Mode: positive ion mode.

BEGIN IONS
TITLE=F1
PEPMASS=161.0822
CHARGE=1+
161.0825 100 precursor
136.0507 7
134.0714 24 C7H8N3+ (HCN lost)
133.0648 24 C7H7N3+•
121.0637 28 C6H7N3+•
120.0559 88 C6H6N3+ (C2H3N lost)
119.0606 21 C7H7N2+ (CH2N2 lost)
111.0557 10
108.0560 7 C5H6N3+ (C3H3N lost)
107.0606 7 C6H7N2+ (C2H2N2 lost)
99.9535 9
96.0448 31
95.0608 23 C5H7N2+ (C3H2N2 lost)
93.0452 83 C5H5N2+ (C3H4N2 lost)
92.0501 10 C6H6N+ (C2H3N3 lost)
83.9830 6
79.0297 20 C4H3N2+ (C4H6N2 lost)
69.0453 10 C3H5N2+ (C5H4N2 lost)
68.0501 45 C4H6N+ (C4H3N3 lost)
67.0298 8 C3H3N2+ (C5H6N2 lost)
66.0344 7 C4H4N+ (C4H5N3 lost)
54.0345 12 C3H4N+
END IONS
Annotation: The ion is C8H9N4+. Confidence 1.00. RT = 8 s

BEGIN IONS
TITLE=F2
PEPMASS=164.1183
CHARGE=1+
164.1183 100 precursor
123.0919 54 C7H11N2+ (C2H3N lost)
91.0577 1
82.0657 22 C5H8N+ (C4H6N2 lost)
55.0550 3 C4H7+
END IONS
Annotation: The ion is C9H14N3+. Confidence 1.00. RT = 9 s

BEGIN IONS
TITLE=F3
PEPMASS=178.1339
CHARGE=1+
178.1342 100 precursor
137.1073 34 C8H13N2+ (C2H3N lost)
115.0536 3
109.0763 5 C6H9N2+ (C4H7N lost)
99.0682 3
98.1190 3
96.0814 30 C6H10N+ (C4H6N2 lost)
88.0219 12
84.9632 3
69.0705 8 C5H9+
56.9412 3
55.0549 7 C4H7+
END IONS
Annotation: The ion is C10H16N3+. Confidence 0.99. RT = 16 s

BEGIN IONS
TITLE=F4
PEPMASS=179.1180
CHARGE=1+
179.1205 6 precursor
164.0401 3
161.0961 3
155.9749 6
134.0602 100 C8H8NO+ (C2H7N lost)
123.0442 2
119.0858 4
109.1016 2
106.0655 21 C7H8N+ (C3H7NO lost)
95.0858 3
72.0450 94 C3H6NO+
59.0499 4
END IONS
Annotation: The ion is C10H15N2O+. Confidence 0.99. RT = 20 s

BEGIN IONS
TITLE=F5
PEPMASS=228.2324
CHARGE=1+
228.2324 100 precursor
205.0016 3
183.1582 3
181.9729 3
172.9921 4
172.1694 3 C10H22NO+ (C4H8 lost)
172.0086 8
157.9939 2
130.1590 5 C8H20N+ (C6H10O lost)
95.0861 3 C7H11+
87.1002 7
86.0968 8 C5H12N+
83.0858 2 C6H11+
81.0700 3 C6H9+
71.0861 6 C5H11+
71.0502 2 C4H7O+
69.0705 3 C5H9+
60.0451 15 C2H6NO+
57.0706 11 C4H9+
END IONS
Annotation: The ion is C14H30NO+. Confidence 0.98. RT = 21 s.
Possible structures for C14H29NO [M+H]+ (probability): 0.16 Tetradecanamide, CCCCCCCCCCCCCC(N)=O; 0.84 something else

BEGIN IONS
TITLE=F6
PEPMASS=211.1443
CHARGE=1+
211.1444 100 precursor
200.9181 11
188.0080 15
183.1495 16 C10H19N2O+ (CO lost)
165.1275 14
164.9845 8
151.1116 14 C10H15O+ (CH4N2O lost)
138.1282 11 C9H16N+ (C2H3NO2 lost)
130.9822 18
109.1017 10 C8H13+
109.0651 8 C7H9O+
108.0810 10 C7H10N+
98.0605 19 C5H8NO+
95.0861 15 C7H11+
86.0970 71 C5H12N+
83.0861 8 C6H11+
81.0705 20 C6H9+
71.0498 11 C4H7O+
70.0658 61 C4H8N+
69.0704 10 C5H9+
57.0706 16 C4H9+
55.0550 8 C4H7+
END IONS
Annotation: C11H19N2O2+; most likely C11H18N2O2 as [M+H]+. No structure assigned. Class: Carboxylic acids and derivatives. Confidence 1.00. RT = 22 s.
Possible structures for C11H18N2O2 [M+H]+ (probability): 0.45 Cyclo(proline-leucine), CC(C)CC1NC(=O)C2CCCN2C1=O; 0.55 something else

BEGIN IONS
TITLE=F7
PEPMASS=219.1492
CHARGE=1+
219.1494 14 precursor
176.1055 2
134.0601 100 C8H8NO+ (C5H11N lost)
112.0759 75 C6H10NO+
106.0654 15 C7H8N+
69.0705 17 C5H9+
END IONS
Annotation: C13H19N2O+; most likely C13H18N2O as [M+H]+. No structure assigned. Confidence 0.96. RT = 36 s.
Possible structures for C13H18N2O [M+H]+ (probability): 0.17 N-methyl-N-phenylpiperidine-1-carboxamide, CN(C(=O)N1CCCCC1)c1ccccc1; 0.83 something else

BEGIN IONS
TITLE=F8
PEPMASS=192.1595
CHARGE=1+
192.1598 99 precursor
174.1489 100 C9H20NO2+ (H2O lost)
174.0912 3
156.1384 28 C9H18NO+ (2 H2O lost)
138.1273 3 C9H16N+ (3 H2O lost)
134.0967 6
133.0648 7
116.1073 19 C6H14NO+ (C3H8O2 lost)
114.0916 4 C6H12NO+ (C3H10O2 lost)
107.0496 2
98.0969 51 C6H12N+ (C3H10O3 lost)
96.0813 3 C6H10N+ (C3H12O3 lost)
86.0970 2
86.0606 3
81.0704 5 C6H9+
72.0450 3
70.0656 3
69.0705 3
59.0498 14 C3H7O+
58.0658 15
56.0503 2
55.0549 4
END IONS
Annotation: Level 2: Triisopropanolamine | C9H21NO3 | [M+H]+ | CC(O)CN(CC(C)O)CC(C)O. RT = 38 s

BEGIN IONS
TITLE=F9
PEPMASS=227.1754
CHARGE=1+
227.1748 55 precursor
212.0931 5
210.0908 7
209.1643 6
209.1292 7
209.1064 10
199.1807 8 C11H23N2O+ (CO lost)
197.1068 15
196.0996 15
195.0911 7
182.1540 24 C11H20NO+ (CH3NO lost)
180.0809 21
154.1592 15 C10H20N+ (C2H3NO2 lost)
134.0601 8
114.0915 17 C6H12NO+
108.0810 8 C7H10N+
98.0968 25 C6H12N+
90.9766 7
86.0969 100 C5H12N+
84.0810 5 C5H10N+
74.0970 13 C4H12N+
72.0446 7 C3H6NO+
END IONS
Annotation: The ion is C12H23N2O2+. Confidence 0.99. RT = 38 s.
Possible structures (probability): 0.09 Leucylleucine, CC(C)CC(N)C(=O)NC(CC(C)C)C(=O)O as [M+H-H2O]+; 0.06 Cyclo-(Leu-Ile), CCC(C)C1N=C(O)C(CC(C)C)N=C1O as [M+H]+; 0.04 Cyclo(L-leucyl-leucyl), CC(C)CC1NC(=O)C(CC(C)C)NC1=O as [M+H]+; 0.81 something else

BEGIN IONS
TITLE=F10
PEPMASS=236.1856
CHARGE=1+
236.1859 94 precursor
218.1749 23 C11H24NO3+ (H2O lost)
218.1537 4
174.1489 100 C9H20NO2+ (C2H6O2 lost)
160.1333 5 C8H18NO2+ (C3H8O2 lost)
156.1383 57 C9H18NO+ (C2H8O3 lost)
138.1278 5 C9H16N+ (C2H10O4 lost)
116.1073 13 C6H14NO+
114.0916 8 C6H12NO+
98.0968 41 C6H12N+
96.0812 4
86.0606 2
81.0704 5 C6H9+
70.0657 4
69.0706 3
59.0499 17 C3H7O+
58.0658 3
55.0549 3
END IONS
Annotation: C11H26NO4+; most likely C11H25NO4 as [M+H]+. No structure assigned. Confidence 0.98. RT = 39 s.
Possible structures for C11H25NO4 [M+H]+ (probability): 0.38 CC(O)CN(CC(C)O)CC(C)OCCO; 0.62 something else

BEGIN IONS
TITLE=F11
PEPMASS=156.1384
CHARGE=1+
156.1382 38 precursor
98.0968 49 C6H12N+ (C3H6O lost)
83.0497 9 C5H7O+ (C4H11N lost)
58.0658 100 C3H8N+ (C6H10O lost)
55.0550 2
END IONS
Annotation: The ion is C9H18NO+. Possibly formed in the source. Confidence 1.00. RT = 39 s

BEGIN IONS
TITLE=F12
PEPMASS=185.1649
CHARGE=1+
185.1645 9 precursor
168.0810 7
112.0759 3
98.0968 23 C6H12N+ (C4H9NO lost)
74.0970 100 C4H12N+
69.0341 2
58.0658 6 C3H8N+
57.0706 9 C4H9+
END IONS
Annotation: The ion is C10H21N2O+. Confidence 0.97. RT = 40 s

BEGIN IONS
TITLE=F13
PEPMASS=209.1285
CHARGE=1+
209.1290 55 precursor
192.1024 2
191.1055 9
146.0968 3
120.0810 52 C8H10N+ (C3H7NO2 lost)
108.0811 52 C7H10N+
102.0553 100 C4H8NO2+
84.0450 5 C4H6NO+
74.0607 18 C3H8NO+
74.0243 9 C2H4NO2+
58.0658 3
56.0502 30 C3H6N+
END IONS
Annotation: The ion is C11H17N2O2+. Confidence 0.99. RT = 50 s

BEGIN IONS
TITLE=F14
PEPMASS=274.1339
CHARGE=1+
274.1339 100 precursor
258.1148 14
257.1074 33 C18H13N2+ (NH3 lost)
256.1261 2
256.1002 8 C18H12N2+•
250.9528 2
247.1233 2 C17H15N2+ (HCN lost)
241.0875 4
224.1224 2
182.0838 20 C12H10N2+•
181.0762 20 C12H9N2+ (C6H7N lost)
154.0648 3 C11H8N+
130.0659 2 C9H8N+
50.0623 1
END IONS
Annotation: C18H16N3+; most likely C18H15N3 as [M+H]+. No structure assigned. Confidence 0.99. RT = 51 s.
Possible structures for C18H15N3 [M+H]+ (probability): 0.34 9-(4-aminophenyl)carbazol-3-amine, Nc1ccc(-n2c3ccccc3c3cc(N)ccc32)cc1; 0.66 something else

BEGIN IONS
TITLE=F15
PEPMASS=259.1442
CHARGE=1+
259.1441 37 precursor
241.1333 4
152.0706 100 C8H10NO2+
134.0602 21 C8H8NO+
124.0761 3
108.0811 9 C7H10N+
END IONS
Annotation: C15H19N2O2+; most likely C15H18N2O2 as [M+H]+. No structure assigned. Confidence 0.98. RT = 51 s

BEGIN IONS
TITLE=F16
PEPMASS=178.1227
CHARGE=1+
178.1224 100 precursor
172.9413 6
160.0752 2
154.9310 2
150.0912 3 C9H12NO+ (C2H4 lost)
150.0267 2
136.8500 2
132.9952 2
119.0494 73 C8H7O+ (C3H9N lost)
108.0807 4 C7H10N+ (C4H6O lost)
94.0654 4 C6H8N+ (C5H8O lost)
91.0547 21 C7H7+ (C4H9NO lost)
89.0254 2
88.0221 8
59.0735 3
58.0658 27 C3H8N+
57.0704 2
56.9655 7
END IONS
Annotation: The ion is C11H16NO+. Confidence 1.00. RT = 53 s.
Possible structures for C11H16NO [M]+ (probability): 0.34 (3-formylphenyl)methyl-trimethylazanium, C[N+](C)(C)Cc1cccc(C=O)c1; 0.27 (2-formylphenyl)methyl-trimethylazanium, C[N+](C)(C)Cc1ccccc1C=O; 0.16 trimethyl(phenacyl)azanium, C[N+](C)(C)CC(=O)c1ccccc1; 0.04 (4-formylphenyl)methyl-trimethylazanium, C[N+](C)(C)Cc1ccc(C=O)cc1; 0.19 something else

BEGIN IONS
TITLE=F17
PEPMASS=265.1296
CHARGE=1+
265.1297 41 precursor
237.1349 11 C11H17N4O2+ (CO lost)
207.1244 4
167.0929 100 C7H11N4O+ (C5H6O2 lost)
144.0479 18
139.0980 34 C6H11N4+
139.0729 2
122.0716 79 C6H8N3+
99.0445 9 C5H7O2+
81.0454 13 C4H5N2+
END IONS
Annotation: The ion is C12H17N4O3+. Confidence 1.00. RT = 53 s

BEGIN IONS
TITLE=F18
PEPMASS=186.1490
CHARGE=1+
186.1489 74 precursor
126.1281 2
98.0969 100 C6H12N+ (C4H8O2 lost)
END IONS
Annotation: The ion is C10H20NO2+. Confidence 0.99. RT = 54 s

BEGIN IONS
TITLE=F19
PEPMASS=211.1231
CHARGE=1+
211.1229 100 precursor
196.0996 9 C13H12N2+•
195.0911 1
184.1122 25 C13H14N+ (HCN lost)
183.1044 10 C13H13N+•
182.0966 5 C13H12N+ (CH3N lost)
169.0887 16 C12H11N+•
168.0809 1 C12H10N+ (C2H5N lost)
167.0730 1
106.0655 11 C7H8N+
79.0549 1
END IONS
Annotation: The ion is C14H15N2+. Confidence 0.99. RT = 55 s

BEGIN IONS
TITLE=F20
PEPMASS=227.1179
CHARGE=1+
227.1180 71 precursor
212.0947 4
200.1071 45 C13H14NO+ (HCN lost)
199.1230 100 C13H15N2+ (CO lost)
185.0836 5
184.0990 2
182.0967 7 C13H12N+ (CH3NO lost)
168.0807 3
167.0731 4
122.0603 2
107.0736 3
106.0655 18 C7H8N+
END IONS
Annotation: The ion is C14H15N2O+. Confidence 0.99. RT = 56 s

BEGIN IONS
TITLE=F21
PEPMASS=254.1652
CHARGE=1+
239.1417 63 C15H17N3+•
238.1337 20 C15H16N3+ (CH4 lost)
225.1262 7
224.1180 100 C14H14N3+ (C2H6 lost)
167.9939 4
145.1003 4
90.9772 6
65.8940 4
END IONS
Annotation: The ion is C16H20N3+. Confidence 0.99. RT = 57 s

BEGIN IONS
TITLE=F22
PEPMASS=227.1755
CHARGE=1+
227.1753 30 precursor
218.2297 7
216.9112 2
212.0949 4
200.1074 7
199.1806 11 C11H23N2O+ (CO lost)
199.1235 15
182.1541 20 C11H20NO+ (CH3NO lost)
154.9859 5
154.1591 13 C10H20N+ (C2H3NO2 lost)
134.0601 7
114.0919 14 C6H12NO+
108.0812 8 C7H10N+
106.0655 21 C7H8N+
98.0970 4
95.0860 2
86.0970 100 C5H12N+
81.0704 2
74.0970 11 C4H12N+
72.0450 5 C3H6NO+
69.0705 5 C5H9+
57.0705 4
END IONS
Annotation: C12H23N2O2+; most likely C12H22N2O2 as [M+H]+. No structure assigned. Confidence 0.95. RT = 62 s.
Possible structures for C12H22N2O2 [M+H]+ (probability): 0.11 Cyclo(L-leucyl-leucyl), CC(C)CC1NC(=O)C(CC(C)C)NC1=O; 0.89 something else

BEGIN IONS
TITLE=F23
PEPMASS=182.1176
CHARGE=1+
182.1176 91 precursor
164.1072 32 C10H14NO+ (H2O lost)
159.0126 4
158.9767 9
156.9975 8
155.0811 3
153.9781 13
150.0380 5
149.0295 6
146.0965 72 C10H12N+ (2 H2O lost)
139.9822 34
134.0966 7 C9H12N+ (CH4O2 lost)
131.0732 8
130.9820 18
124.1119 6 C8H14N+ (C2H2O2 lost)
120.0810 100 C8H10N+ (C2H6O2 lost)
118.0654 5 C8H8N+ (C2H8O2 lost)
116.9665 29
108.0812 10 C7H10N+ (C3H6O2 lost)
107.0733 10
80.9456 4
57.0342 2
END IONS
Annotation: C10H16NO2+; most likely C10H15NO2 as [M+H]+. No structure assigned. Confidence 0.95. RT = 64 s

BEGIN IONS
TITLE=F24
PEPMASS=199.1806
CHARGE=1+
199.1799 23 precursor
184.0991 13
181.0977 4
153.1024 7
125.0714 3
117.1026 2
116.9666 2
106.0654 4
100.0761 29 C5H10NO+ (C6H13N lost)
95.0857 2
86.0970 7 C5H12N+
83.0860 9 C6H11+
74.0970 100 C4H12N+
72.0451 7 C3H6NO+
70.0658 5 C4H8N+
69.0705 5 C5H9+
57.0707 3
55.0550 3
END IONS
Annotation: The ion is C11H23N2O+. Class: Organic carbonic acids and derivatives. Possibly formed in the source. Confidence 1.00. RT = 65 s

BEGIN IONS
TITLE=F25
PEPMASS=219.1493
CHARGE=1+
219.1493 15 precursor
134.0601 100 C8H8NO+ (C5H11N lost)
112.0760 76 C6H10NO+
106.0655 15 C7H8N+
69.0705 18 C5H9+
END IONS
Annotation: C13H19N2O+; most likely C13H18N2O as [M+H]+. No structure assigned. Confidence 0.96. RT = 70 s.
Possible structures for C13H18N2O [M+H]+ (probability): 0.17 N-methyl-N-phenylpiperidine-1-carboxamide, CN(C(=O)N1CCCCC1)c1ccccc1; 0.83 something else

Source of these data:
Acquired on: Q Exactive HF
Preparation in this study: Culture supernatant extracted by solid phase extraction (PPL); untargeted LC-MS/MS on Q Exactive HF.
Material: culture supernatant
Extract: solid phase extraction (PPL)
Study: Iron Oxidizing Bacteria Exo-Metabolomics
Keywords: Non-targeted Metabolomics, Iron Oxidizing Bacteria, Exo-Metabolome
